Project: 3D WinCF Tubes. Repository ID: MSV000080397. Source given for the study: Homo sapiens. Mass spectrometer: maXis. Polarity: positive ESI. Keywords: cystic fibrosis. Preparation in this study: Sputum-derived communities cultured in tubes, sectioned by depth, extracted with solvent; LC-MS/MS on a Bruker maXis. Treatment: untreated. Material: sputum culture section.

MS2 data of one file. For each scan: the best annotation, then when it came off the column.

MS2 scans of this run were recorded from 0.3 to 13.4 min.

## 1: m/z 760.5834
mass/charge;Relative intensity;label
92.050;6.8;C6H6N+
122.901;8.9;
124.085;8.7;
168.089;7.4;
184.071;100.0;
185.075;19.5;
186.078;9.1;
221.111;9.8;
252.152;6.8;
264.267;6.5;C18H34N+
286.993;6.4;
337.044;8.3;
345.143;6.6;C16H26O6P+
366.143;6.9;
389.337;6.6;C26H45O2+
425.309;7.3;
437.190;10.6;
453.344;8.5;
469.467;6.5;
541.760;6.5;
572.653;6.6;
719.469;8.0;
## 2: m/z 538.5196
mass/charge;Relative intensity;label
77.036;8.5;
95.079;8.5;
114.087;8.6;
135.114;8.6;
154.153;8.7;
176.061;8.2;
177.112;8.5;
193.041;8.3;
228.984;7.6;
252.265;22.8;
256.264;9.8;C16H34NO+
264.266;100.0;C18H34N+
265.272;11.1;
266.278;7.8;
277.180;8.5;
282.276;52.6;C18H36NO+
283.280;15.8;
299.049;7.6;
326.242;8.6;
337.366;8.9;
455.442;8.2;C29H59O3+ loss of C5H9N
470.222;7.9;
## 3: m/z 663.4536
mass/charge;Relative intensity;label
87.040;5.4;
95.079;5.4;
157.102;5.5;
161.125;5.1;
309.119;5.1;
383.139;7.9;C22H24O4P+
439.202;35.7;C26H32O4P+
440.207;6.3;
472.423;5.1;
495.264;96.8;C30H40O4P+
496.268;37.0;
497.271;13.4;
523.462;5.7;
551.326;100.0;C34H48O4P+
551.411;5.1;
552.328;19.9;
553.334;8.0;
607.386;44.5;
608.394;20.7;
609.391;10.3;
660.440;5.2;
663.454;11.3;C42H64O4P+ precursor
## 4: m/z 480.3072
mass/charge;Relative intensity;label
83.046;10.4;
97.095;11.7;
101.091;8.8;
104.103;11.3;
105.065;10.1;
107.080;9.8;
122.102;8.8;
124.998;10.4;
135.060;9.1;
135.111;8.8;
136.123;10.1;
151.144;9.1;
159.079;10.0;C11H11O+
167.138;11.3;
174.022;9.1;
265.248;14.8;
308.293;9.8;C20H38NO+
310.312;11.7;C20H40NO+
337.153;10.1;
339.288;100.0;C21H39O3+
340.292;32.7;
349.823;8.7;
## 5: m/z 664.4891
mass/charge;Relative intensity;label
110.884;10.9;
111.114;10.9;
111.152;12.5;
134.996;10.5;
155.050;11.3;
175.031;10.7;
188.112;12.1;
198.167;11.7;
245.105;13.5;
268.261;23.3;C17H34NO+
297.068;11.7;
299.253;13.9;
302.143;12.5;
364.983;12.5;
391.186;12.5;
437.201;10.9;
505.151;12.1;
508.212;10.9;
520.747;11.9;
523.469;100.0;C33H63O4+
524.473;26.2;
525.470;18.3;
## 6: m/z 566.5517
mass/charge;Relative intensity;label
114.865;7.0;
135.109;11.5;
162.052;5.8;
179.935;5.9;
190.020;6.0;
252.263;10.6;
264.228;7.3;
264.265;100.0;
264.322;6.0;
265.268;25.4;
266.275;6.1;
280.309;6.8;
281.293;8.2;
282.278;88.4;C18H36NO+
283.279;13.8;
299.304;9.3;
308.290;7.1;
310.305;23.9;
311.305;8.1;
327.334;10.9;
342.776;6.3;
548.538;14.6;C36H70NO2+ loss of H2O
## 7: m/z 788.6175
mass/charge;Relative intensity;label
87.044;9.0;C4H7O2+
88.044;7.4;
123.110;7.7;
124.092;9.7;
184.071;100.0;
185.072;11.5;
186.074;6.3;
198.976;7.9;
215.157;6.3;
300.815;6.2;
450.986;6.2;
509.229;6.6;
509.375;6.9;
579.520;6.8;
619.456;8.7;
681.528;6.2;
725.551;8.1;C42H78O7P+ loss of C2H9NO
734.473;7.0;
739.432;10.0;
785.573;9.5;
786.590;9.5;
788.629;7.2;
## 8: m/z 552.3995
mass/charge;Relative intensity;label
48.049;14.7;
123.119;16.8;
125.131;18.7;
171.113;14.9;
179.179;13.7;C13H23+
189.163;14.0;C14H21+
198.050;15.6;
212.088;14.5;
237.745;16.6;
264.266;25.4;C18H34N+
298.334;14.7;
328.259;14.2;
336.114;16.3;
380.244;14.7;
380.386;17.3;C25H50NO+
397.262;14.5;
411.378;100.0;
412.383;31.8;
413.390;17.8;
497.262;13.7;
549.377;14.7;
550.628;14.2;
## 9: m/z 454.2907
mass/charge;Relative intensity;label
81.065;10.4;
83.079;10.6;
87.039;11.2;
89.055;9.3;
95.082;29.1;
103.069;10.9;
109.097;10.1;
110.098;9.1;
112.114;9.4;
117.085;11.4;
123.111;9.1;
132.037;8.9;
135.002;9.6;
135.116;9.1;C10H15+
165.159;10.4;
239.233;8.9;
241.097;11.7;C12H18O3P+
282.275;18.2;
313.273;100.0;C19H37O3+
314.274;24.1;
321.208;12.4;
398.240;12.0;
## 10: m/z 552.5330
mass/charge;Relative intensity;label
81.066;10.0;
98.980;8.3;
109.101;8.0;C8H13+
130.046;11.6;
142.119;11.1;
162.105;10.8;
191.173;8.9;
202.886;9.4;
252.268;14.9;C17H34N+
264.266;100.0;C18H34N+
265.270;32.2;
278.277;22.8;
279.289;8.5;
282.278;15.2;C18H36NO+
293.162;8.8;
296.294;15.9;C19H38NO+
297.288;9.9;
385.449;8.8;
414.236;8.9;
479.393;8.5;
534.548;8.2;
550.625;26.5;

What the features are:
1 (760.5834): phosphatidylcholine; PC 34:1; C42H82NO8P; [M+H]+. tR 6.4 min.
2 (538.5196): ceramide; Cer 18:1;O2/16:0; C34H67NO3; [M+H]+. tR 12.6 min.
3 (663.4536): Level 3: C42H63O4P | [M+H]+ | Tris(2,4-di-tert-butylphenyl)phosphate or isomer | CC(C)(C)c1ccc(OP(=O)(Oc2ccc(C(C)(C)C)cc2C(C)(C)C)Oc2ccc(C(C)(C)C)cc2C(C)(C)C)c(C(C)(C)C)c1. tR 13.0 min.
4 (480.3072): Level 3: LPE 18:1 | C23H46NO7P | [M+H]+. Double-bond position and branching are not determined. tR 6.7 min.
5 (664.4891): Lipid: PE 30:0 (C35H70NO8P, [M+H]+). Only the total of carbons and double bonds is known. tR 6.3 min.
6 (566.5517): Level 3: Cer 18:1;O2/18:0 | C36H71NO3 | [M+H]+. Double-bond positions are not determined. tR 11.3 min.
7 (788.6175): PC 36:1, C44H86NO8P, [M+H]+; phosphatidylcholine by its class-specific fragments. tR 12.9 min.
8 (552.3995): Level 3: LPE 23:0 | C28H58NO7P | [M+H]+. tR 9.1 min.
9 (454.2907): [M+H]+ of LPE 16:0, C21H44NO7P (rule-based lipid annotation). tR 6.6 min.
10 (552.5330): Fragments are those of a ceramide. Mass fits Cer 18:1;O2/17:0, C35H69NO3, as [M+H]+. tR 9.9 min.
